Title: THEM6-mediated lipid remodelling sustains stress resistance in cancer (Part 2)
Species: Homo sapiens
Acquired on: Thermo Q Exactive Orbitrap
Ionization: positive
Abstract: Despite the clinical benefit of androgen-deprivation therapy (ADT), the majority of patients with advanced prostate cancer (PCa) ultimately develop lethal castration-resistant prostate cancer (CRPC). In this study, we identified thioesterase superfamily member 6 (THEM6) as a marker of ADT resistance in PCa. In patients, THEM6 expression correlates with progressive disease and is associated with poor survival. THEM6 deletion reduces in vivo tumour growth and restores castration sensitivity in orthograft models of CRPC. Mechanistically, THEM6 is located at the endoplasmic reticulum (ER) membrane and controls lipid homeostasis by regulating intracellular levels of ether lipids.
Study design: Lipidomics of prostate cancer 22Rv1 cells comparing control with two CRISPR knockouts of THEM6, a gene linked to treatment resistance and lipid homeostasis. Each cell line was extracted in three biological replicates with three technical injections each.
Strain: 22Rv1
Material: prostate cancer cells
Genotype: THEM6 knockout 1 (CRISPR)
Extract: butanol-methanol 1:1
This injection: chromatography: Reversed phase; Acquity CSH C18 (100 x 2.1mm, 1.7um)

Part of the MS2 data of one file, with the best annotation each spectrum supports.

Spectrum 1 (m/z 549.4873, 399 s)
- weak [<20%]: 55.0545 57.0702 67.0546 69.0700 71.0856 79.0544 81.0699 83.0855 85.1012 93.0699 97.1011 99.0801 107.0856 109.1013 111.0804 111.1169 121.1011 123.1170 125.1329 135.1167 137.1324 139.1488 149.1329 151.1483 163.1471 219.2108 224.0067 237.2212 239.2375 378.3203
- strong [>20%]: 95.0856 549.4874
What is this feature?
The ion is C35H65O4+. Likely class: Glycerolipids. (p = 1.00).
Peaks:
- 549.4874: C35H65O4+ (precursor)
- 239.2375: C16H31O+
- 237.2212: C16H29O+
- 219.2108: C16H27+
- 151.1483: C11H19+
- 149.1329: C11H17+
- 137.1324: C10H17+
- 135.1167: C10H15+
- 125.1329: C9H17+
- 123.1170: C9H15+
- 121.1011: C9H13+
- 111.1169: C8H15+
- 109.1013: C8H13+
- 107.0856: C8H11+
- 97.1011: C7H13+
- 95.0856: C7H11+
- 93.0699: C7H9+
- 85.1012: C6H13+
- 83.0855: C6H11+
- 81.0699: C6H9+
- 79.0544: C6H7+
- 71.0856: C5H11+
- 69.0700: C5H9+
- 67.0546: C5H7+
- 57.0702: C4H9+
- 55.0545: C4H7+

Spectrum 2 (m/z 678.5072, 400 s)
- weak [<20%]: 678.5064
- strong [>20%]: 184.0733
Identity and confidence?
Likely formula C36H72NO8P ([M+H]+, ion C36H73NO8P+). Likely class: Glycerophospholipids. (p = 1.00).
Peaks:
- 678.5064: C36H73NO8P+ (precursor)
- 184.0733: C5H15NO4P+

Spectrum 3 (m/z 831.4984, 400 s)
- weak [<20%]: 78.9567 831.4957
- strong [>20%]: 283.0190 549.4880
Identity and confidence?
Likely formula C41H77O13P ([M+Na]+, ion C41H77NaO13P+). Likely class: Glycerophospholipids. (p = 0.99).
Peaks:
- 831.4957: C41H77NaO13P+ (precursor)
- 549.4880: C35H65O4+
- 283.0190: C6H13NaO9P+

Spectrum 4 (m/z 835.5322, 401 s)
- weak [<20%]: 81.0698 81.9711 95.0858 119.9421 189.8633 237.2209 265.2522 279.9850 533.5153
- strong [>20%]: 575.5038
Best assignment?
Likely formula C43H79O13P ([M+H]+, ion C43H80O13P+). Likely class: Glycerophospholipids. (p = 0.95).
Peaks:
- 575.5038: C37H67O4+
- 265.2522: C18H33O+
- 95.0858: C7H11+
- 81.0698: C6H9+

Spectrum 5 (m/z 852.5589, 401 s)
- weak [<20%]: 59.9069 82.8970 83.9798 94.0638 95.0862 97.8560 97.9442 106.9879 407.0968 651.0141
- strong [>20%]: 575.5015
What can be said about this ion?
Lipid: PI 34:2 (C43H79O13P, [M+NH4]+).
Peaks:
- 575.5015: C37H67O4+
- 95.0862: C7H11+

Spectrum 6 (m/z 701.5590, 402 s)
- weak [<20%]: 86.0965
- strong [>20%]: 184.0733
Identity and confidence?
[M+H]+ of SM 34:2;O2, C39H77N2O6P. (p = 0.99).
Peaks:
- 184.0733: C5H15NO4P+

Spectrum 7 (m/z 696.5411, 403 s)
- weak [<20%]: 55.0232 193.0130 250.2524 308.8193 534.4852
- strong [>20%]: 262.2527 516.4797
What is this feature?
Likely formula C40H73NO8 ([M+H]+, ion C40H74NO8+). Likely class: Sphingolipids. (p = 0.94).
Peaks:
- 516.4797: C34H62NO2+ (C6H12O6 lost)
- 262.2527: C18H32N+
- 250.2524: C17H32N+
- 193.0130: C9H5O5+

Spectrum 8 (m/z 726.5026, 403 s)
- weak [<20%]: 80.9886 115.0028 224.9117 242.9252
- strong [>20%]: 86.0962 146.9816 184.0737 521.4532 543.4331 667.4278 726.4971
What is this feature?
[M+Na]+ of PC 30:1, C38H74NO8P. (p = 0.95).
Peaks:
- 726.4971: C38H74NNaO8P+ (precursor)
- 521.4532: C31H62NaO4+
- 146.9816: C2H5NaO4P+
- 115.0028: C4H3O4+
- 86.0962: C5H12N+
